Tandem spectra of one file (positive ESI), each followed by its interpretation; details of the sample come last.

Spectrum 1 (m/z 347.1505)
"107.0864","39" C8H11+;
"199.1123","35" C14H15O+;
"241.1235","45" C16H17O2+;
"283.1095","35";
"287.1332","46";
"301.1459","55" C18H21O4+;
"301.1818","32";
"329.1399","50" C19H21O5+;
"329.1767","51";
"347.1513","100" C19H23O6+ (precursor)
-> Ion formula C19H23O6+; adduct and structure open. RT 412 s.

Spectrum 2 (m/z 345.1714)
"69.0710","35" C5H9+;
"81.0710","53" C6H9+;
"95.0866","40" C7H11+;
"107.0863","39" C8H11+;
"109.1020","37" C8H13+;
"133.1020","31";
"285.1499","36" C18H21O3+;
"299.1657","45" C19H23O3+;
"327.1606","42" C20H23O4+;
"345.1725","100" C20H25O5+ (precursor)
-> Ion formula C20H25O5+; adduct and structure open. RT 413 s.

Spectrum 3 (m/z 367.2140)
"107.0865","23" C8H11+;
"119.0865","20" C9H11+;
"145.1020","19" C11H13+;
"159.1176","19" C12H15+;
"189.1281","19" C13H17O+;
"303.1972","72" C19H27O3+;
"319.1919","25" C19H27O4+;
"321.2077","70" C19H29O4+;
"349.2028","100" C20H29O5+;
"350.2053","20"
-> Ion formula C20H31O6+; adduct and structure open. RT 413 s.

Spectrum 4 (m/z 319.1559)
"171.1177","29" C13H15+;
"187.1129","24" C13H15O+;
"199.1133","25" C14H15O+;
"213.1285","27" C15H17O+;
"227.1448","27" C16H19O+;
"255.1399","29" C17H19O2+;
"259.1336","32" C16H19O3+;
"273.1502","52" C17H21O3+;
"301.1454","45" C18H21O4+;
"319.1565","100" C18H23O5+ (precursor)
-> Ion formula C18H23O5+; adduct and structure open. RT 414 s.

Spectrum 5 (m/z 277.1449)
"93.0710","33" C7H9+;
"107.0865","29" C8H11+;
"119.0864","31" C9H11+;
"157.1019","34" C12H13+;
"167.0712","55" C9H11O3+;
"171.1176","33" C13H15+;
"217.1230","49" C14H17O2+;
"231.1386","59" C15H19O2+;
"259.1338","50" C16H19O3+;
"277.1461","100" C16H21O4+ (precursor)
-> Ion formula C16H21O4+; adduct and structure open. RT 414 s.

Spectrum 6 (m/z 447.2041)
"93.0708","55" C7H9+;
"95.0505","54" C6H7O+;
"95.0865","61" C7H11+;
"107.0866","69" C8H11+;
"109.0656","79" C7H9O+;
"119.0863","58" C9H11+;
"121.1020","65";
"123.0813","54";
"429.1989","53";
"447.2082","100" C24H31O8+ (precursor)
-> Ion formula C24H31O8+; adduct and structure open. RT 414 s.

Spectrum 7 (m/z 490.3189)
"81.0711","6" C6H9+;
"93.0710","8" C7H9+;
"95.0503","6" C6H7O+;
"95.0867","7" C7H11+;
"109.0657","10" C7H9O+;
"110.0974","100" C7H12N+;
"416.3171","10" C26H42NO3+;
"472.3085","36" C28H42NO5+;
"473.3123","7";
"490.3198","95" C28H44NO6+ (precursor)
-> Ion formula C28H44NO6+; adduct and structure open. RT 415 s.

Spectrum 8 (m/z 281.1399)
"107.0864","69" C8H11+;
"111.0450","88" C6H7O2+;
"161.0969","69" C11H13O+;
"175.1126","83" C12H15O+;
"203.1077","97" C13H15O2+;
"217.1236","66" C14H17O2+;
"221.1169","79";
"235.1329","73" C14H19O3+;
"263.1275","73";
"281.1416","100" C15H21O5+ (precursor)
-> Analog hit: artemisinin | CC1CCC2C(C)C(=O)OC3OC4(C)CCC1C32OO4 | [M+H-H2O]+ | delta +15.9949 | +O. Ion formula C15H21O5+. The formula is firmer than the structure. RT 417 s.

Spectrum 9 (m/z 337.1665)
"101.0608","81" C5H9O2+;
"107.0866","47" C8H11+;
"145.1017","45" C11H13+;
"231.1387","47" C15H19O2+;
"259.1335","47" C16H19O3+;
"273.1499","68" C17H21O3+;
"291.1609","52" C17H23O4+;
"301.1446","56" C18H21O4+;
"319.1552","84" C18H23O5+;
"337.1669","100" C18H25O6+ (precursor)
-> Ion formula C18H25O6+; adduct and structure open. RT 417 s.

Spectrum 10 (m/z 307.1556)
"69.0711","44" C5H9+;
"107.0865","35" C8H11+;
"119.0864","36" C9H11+;
"159.1176","37" C12H15+;
"173.0971","41" C12H13O+;
"201.1283","35" C14H17O+;
"243.1392","36" C16H19O2+;
"261.1504","45" C16H21O3+;
"289.1456","51" C17H21O4+;
"307.1561","100" C17H23O5+ (precursor)
-> Ion C17H23O5+, likely [M+H]+ of C17H22O5; structure open. RT 419 s.

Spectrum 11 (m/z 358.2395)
"81.0710","3" C6H9+;
"93.0710","3" C7H9+;
"95.0867","3" C7H11+;
"109.0656","3" C7H9O+;
"119.0864","3" C9H11+;
"214.1596","6" C15H20N+;
"229.1836","12" C16H23N+•;
"256.2067","8" C18H26N+;
"316.1235","4";
"358.2390","100" C22H32NO3+ (precursor)
-> Ion formula C22H32NO3+; adduct and structure open. RT 420 s.

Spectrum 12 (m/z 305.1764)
"119.0864","52" C9H11+;
"157.1020","57" C12H13+;
"171.1176","58" C13H15+;
"199.1128","62" C14H15O+;
"245.1176","56" C15H17O3+;
"257.0601","61";
"259.1347","75" C16H19O3+;
"287.1305","53";
"287.1658","65" C18H23O3+;
"305.1772","100" C18H25O4+ (precursor)
-> Ion formula C18H25O4+; adduct and structure open. RT 421 s.

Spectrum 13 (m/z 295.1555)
"107.0865","65" C8H11+;
"109.0658","56" C7H9O+;
"119.0863","56" C9H11+;
"123.0813","56";
"133.1021","55";
"161.0967","54" C11H13O+;
"217.1235","60" C14H17O2+;
"235.1327","57";
"277.1453","82" C16H21O4+;
"295.1570","100" C16H23O5+ (precursor)
-> Ion C16H23O5+, likely [M+H]+ of C16H22O5; structure open. RT 422 s.

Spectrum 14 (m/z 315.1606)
"81.0710","33" C6H9+;
"95.0866","40" C7H11+;
"99.0452","34" C5H7O2+;
"100.1132","53";
"107.0866","32" C8H11+;
"249.1133","44" C14H17O4+;
"255.1399","40" C17H19O2+;
"269.1551","54" C18H21O2+;
"297.1501","39" C19H21O3+;
"315.1616","100" C19H23O4+ (precursor)
-> Ion formula C19H23O4+; adduct and structure open. RT 423 s.

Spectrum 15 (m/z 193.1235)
"91.0553","18" C7H7+;
"105.0709","33" C8H9+;
"107.0865","18" C8H11+;
"119.0864","32" C9H11+;
"133.1020","30";
"147.1176","98" C11H15+;
"149.0969","23" C10H13O+;
"165.1283","28" C11H17O+;
"175.1126","28" C12H15O+;
"193.1230","100" C12H17O2+ (precursor)
-> Ion formula C12H17O2+; adduct and structure open. RT 424 s.

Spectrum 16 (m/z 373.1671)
"81.0711","53" C6H9+;
"93.0710","52" C7H9+;
"95.0867","51" C7H11+;
"107.0865","55" C8H11+;
"109.0656","46" C7H9O+;
"123.0813","41";
"133.1018","43";
"135.0810","41";
"327.1602","61" C20H23O4+;
"373.1659","100" C21H25O6+ (precursor)
-> Ion formula C21H25O6+; adduct and structure open. RT 424 s.

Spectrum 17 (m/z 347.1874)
"107.0864","39" C8H11+;
"119.0865","38" C9H11+;
"171.1175","42" C13H15+;
"255.1393","39" C17H19O2+;
"283.1703","43" C19H23O2+;
"301.1454","47" C18H21O4+;
"301.1815","45" C19H25O3+;
"329.1402","48";
"329.1770","68" C20H25O4+;
"347.1888","100" C20H27O5+ (precursor)
-> Ion formula C20H27O5+; adduct and structure open. RT 426 s.

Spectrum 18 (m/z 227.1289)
"121.1020","36";
"123.0813","26";
"149.0969","21" C10H13O+;
"155.0862","23" C12H11+;
"163.1125","19" C11H15O+;
"167.1075","62" C10H15O2+;
"173.0970","43" C12H13O+;
"191.1075","100" C12H15O2+;
"209.1176","25" C12H17O3+;
"227.1284","24" C12H19O4+ (precursor)
-> Ion C12H19O4+, likely [M+H]+ of C12H18O4; structure open. RT 430 s.

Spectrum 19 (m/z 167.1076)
"55.0191","45" C3H3O+;
"79.0553","44" C6H7+;
"83.0502","31" C5H7O+;
"93.0709","65" C7H9+;
"107.0501","51" C7H7O+;
"107.0865","100" C8H11+;
"121.1020","78";
"139.1124","54" C9H15O+;
"149.0968","63" C10H13O+;
"167.1073","88" C10H15O2+ (precursor)
-> Ion formula C10H15O2+; adduct and structure open. RT 431 s.

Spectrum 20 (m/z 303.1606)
"93.0709","27" C7H9+;
"107.0865","25" C8H11+;
"157.1021","28" C12H13+;
"171.1175","26" C13H15+;
"173.0969","27" C12H13O+;
"243.1009","25";
"243.1387","39" C16H19O2+;
"257.1553","50" C17H21O2+;
"285.1500","49" C18H21O3+;
"303.1616","100" C18H23O4+ (precursor)
-> Ion formula C18H23O4+; adduct and structure open. RT 432 s.

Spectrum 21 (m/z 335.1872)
"123.0812","57";
"159.1174","54" C12H15+;
"215.1076","53" C14H15O2+;
"229.1231","61" C15H17O2+;
"243.1390","58" C16H19O2+;
"275.1298","57" C16H19O4+;
"289.1453","98" C17H21O4+;
"317.1400","79";
"317.1772","82" C19H25O4+;
"335.1879","100" C19H27O5+ (precursor)
-> Ion formula C19H27O5+; adduct and structure open. RT 432 s.

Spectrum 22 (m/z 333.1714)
"107.0865","31" C8H11+;
"119.0864","33" C9H11+;
"157.1020","34" C12H13+;
"167.0712","40" C9H11O3+;
"269.1552","41" C18H21O2+;
"273.1505","38" C17H21O3+;
"287.1300","33" C17H19O4+;
"287.1657","59" C18H23O3+;
"315.1607","60" C19H23O4+;
"333.1721","100" C19H25O5+ (precursor)
-> Ion formula C19H25O5+; adduct and structure open. RT 433 s.

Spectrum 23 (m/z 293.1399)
"119.0863","47" C9H11+;
"123.0814","51";
"145.1018","49" C11H13+;
"159.1176","51" C12H15+;
"173.0970","53" C12H13O+;
"187.1124","54" C13H15O+;
"233.1170","50";
"247.1335","52" C15H19O3+;
"275.1296","48" C16H19O4+;
"293.1413","100" C16H21O5+ (precursor)
-> Ion formula C16H21O5+; adduct and structure open. RT 433 s.

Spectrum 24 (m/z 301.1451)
"93.0709","38" C7H9+;
"95.0867","34" C7H11+;
"107.0865","34" C8H11+;
"119.0863","37" C9H11+;
"199.1130","34" C14H15O+;
"241.1236","55" C16H17O2+;
"255.1393","50" C17H19O2+;
"283.1346","35" C18H19O3+;
"283.1710","36";
"301.1459","100" C18H21O4+ (precursor)
-> Ion formula C18H21O4+; adduct and structure open. RT 434 s.

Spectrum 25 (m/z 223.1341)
"93.0709","71" C7H9+;
"107.0864","41" C8H11+;
"121.0657","61" C8H9O+;
"123.0813","47";
"135.0811","39";
"163.1124","73" C11H15O+;
"165.0555","62" C9H9O3+;
"177.1281","53" C12H17O+;
"205.1232","73" C13H17O2+;
"223.1337","100" C13H19O3+ (precursor)
-> Ion formula C13H19O3+; adduct and structure open. RT 434 s.

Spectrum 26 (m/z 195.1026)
"93.0709","32" C7H9+;
"107.0864","38" C8H11+;
"113.9645","24";
"121.1019","48";
"135.0812","47";
"135.1175","40";
"149.0968","50" C10H13O+;
"167.1074","24" C10H15O2+;
"177.0917","58" C11H13O2+;
"195.1026","100" C11H15O3+ (precursor)
-> Ion formula C11H15O3+; adduct and structure open. RT 435 s.

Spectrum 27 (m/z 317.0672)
"257.1303","3";
"302.0433","75" C15H10O7+•;
"303.0467","9";
"317.0670","100" C16H13O7+ (precursor)
-> Ion formula C16H13O7+; adduct and structure open. RT 435 s.

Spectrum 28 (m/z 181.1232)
"93.0709","31" C7H9+;
"95.0865","15" C7H11+;
"107.0865","24" C8H11+;
"119.0863","11" C9H11+;
"121.0656","15" C8H9O+;
"121.1020","100";
"123.0812","67";
"135.1174","26" C10H15+;
"163.1124","46" C11H15O+;
"181.1231","48" C11H17O2+ (precursor)
-> Ion formula C11H17O2+; adduct and structure open. RT 435 s.

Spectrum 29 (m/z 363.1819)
"81.0710","38" C6H9+;
"119.0864","35" C9H11+;
"120.0583","85" C8H8O+•;
"122.0549","36";
"299.1658","38" C19H23O3+;
"303.1602","34" C18H23O4+;
"317.1769","40" C19H25O4+;
"327.1603","37" C20H23O4+;
"345.1720","74" C20H25O5+;
"363.1826","100" C20H27O6+ (precursor)
-> Ion C20H27O6+, likely [M+H]+ of C20H26O6; structure open. RT 436 s.

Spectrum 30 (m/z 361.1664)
"81.0711","35" C6H9+;
"120.0583","100" C8H8O+•;
"255.1390","34" C17H19O2+;
"269.1554","33" C18H21O2+;
"283.1343","34" C18H19O3+;
"297.1503","35" C19H21O3+;
"301.1451","35" C18H21O4+;
"315.1606","43" C19H23O4+;
"343.1556","55" C20H23O5+;
"361.1656","90" C20H25O6+ (precursor)
-> Ion formula C20H25O6+; adduct and structure open. RT 436 s.

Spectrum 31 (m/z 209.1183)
"93.0709","42" C7H9+;
"107.0865","54" C8H11+;
"111.0450","62" C6H7O2+;
"121.1020","59";
"125.0605","62" C7H9O2+;
"135.1175","36" C10H15+;
"149.0970","48" C10H13O+;
"163.1124","70" C11H15O+;
"191.1074","62" C12H15O2+;
"209.1180","100" C12H17O3+ (precursor)
-> Ion formula C12H17O3+; adduct and structure open. RT 437 s.

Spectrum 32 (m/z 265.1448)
"119.0864","32" C9H11+;
"159.1177","35" C12H15+;
"163.0761","32" C10H11O2+;
"187.1126","33" C13H15O+;
"191.0707","36" C11H11O3+;
"191.1075","33" C12H15O2+;
"205.1230","53" C13H17O2+;
"219.1384","43" C14H19O2+;
"247.1335","63" C15H19O3+;
"265.1449","100" C15H21O4+ (precursor)
-> Ion formula C15H21O4+; adduct and structure open. RT 438 s.

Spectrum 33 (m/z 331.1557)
"107.0864","37" C8H11+;
"109.1021","41" C8H13+;
"225.1284","39" C16H17O+;
"257.1549","44" C17H21O2+;
"271.1344","42" C17H19O3+;
"285.1497","69" C18H21O3+;
"285.1857","38";
"313.1446","58" C19H21O4+;
"313.1812","38";
"331.1555","100" C19H23O5+ (precursor)
-> Ion formula C19H23O5+; adduct and structure open. RT 439 s.

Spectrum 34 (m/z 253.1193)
"133.0768","4" C8H9N2+;
"147.0556","3" C8H7N2O+;
"161.0717","25" C9H9N2O+;
"189.0669","6" C10H9N2O2+;
"193.0993","11" C10H13N2O2+;
"194.1056","10" C10H14N2O2+•;
"198.0819","4";
"221.0932","30" C11H13N2O3+;
"222.0967","3";
"253.1196","100" C12H17N2O4+ (precursor)
-> Ion C12H17N2O4+, likely [M+H]+ of C12H16N2O4; structure open. RT 439 s.
Structure candidates for C12H16N2O4 [M+H]+, most likely first: 0.11 methyl 3-[5-(3-methoxy-3-oxopropyl)pyrazin-2-yl]propanoate, COC(=O)CCc1cnc(CCC(=O)OC)cn1; 0.89 none of these

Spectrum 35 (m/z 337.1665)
"95.0866","47" C7H11+;
"119.0863","52" C9H11+;
"123.0813","45";
"259.1346","58" C16H19O3+;
"273.1501","64" C17H21O3+;
"291.1610","50" C17H23O4+;
"301.1454","74" C18H21O4+;
"319.1562","100" C18H23O5+;
"320.2231","57";
"337.1670","77" C18H25O6+ (precursor)
-> Ion C18H25O6+, likely [M+H]+ of C18H24O6; structure open. RT 439 s.

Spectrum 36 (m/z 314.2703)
"69.0710","13" C5H9+;
"81.0710","12" C6H9+;
"109.1021","14" C8H13+;
"128.1441","32" C8H18N+;
"142.1597","100" C9H20N+;
"154.1234","39" C9H16NO+;
"172.1340","86" C9H18NO2+;
"269.1552","15";
"272.0327","24";
"287.0563","57"
-> Ion formula C18H36NO3+; adduct and structure open. RT 440 s.

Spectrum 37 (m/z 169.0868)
"67.0554","13" C5H7+;
"81.0710","49" C6H9+;
"95.0865","20" C7H11+;
"109.0657","77" C7H9O+;
"113.0606","12" C6H9O2+;
"123.0812","100";
"123.1175","24";
"141.0916","16" C8H13O2+;
"151.0760","22" C9H11O2+;
"169.0866","65" C9H13O3+ (precursor)
-> Ion formula C9H13O3+; adduct and structure open. RT 441 s.

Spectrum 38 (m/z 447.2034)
"81.0711","71" C6H9+;
"83.0503","69" C5H7O+;
"97.0660","66" C6H9O+;
"107.0865","100" C8H11+;
"109.0657","85" C7H9O+;
"109.1022","72" C8H13+;
"119.0863","76" C9H11+;
"121.1020","74";
"133.1018","74";
"447.2046","89" C24H31O8+ (precursor)
-> Ion formula C24H31O8+; adduct and structure open. RT 444 s.

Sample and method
Listed for the study as a whole: Synechococcus, environmental samples
Mass spectrometer: Q Exactive
Sample metadata: method: Pos mode, MS2
Title: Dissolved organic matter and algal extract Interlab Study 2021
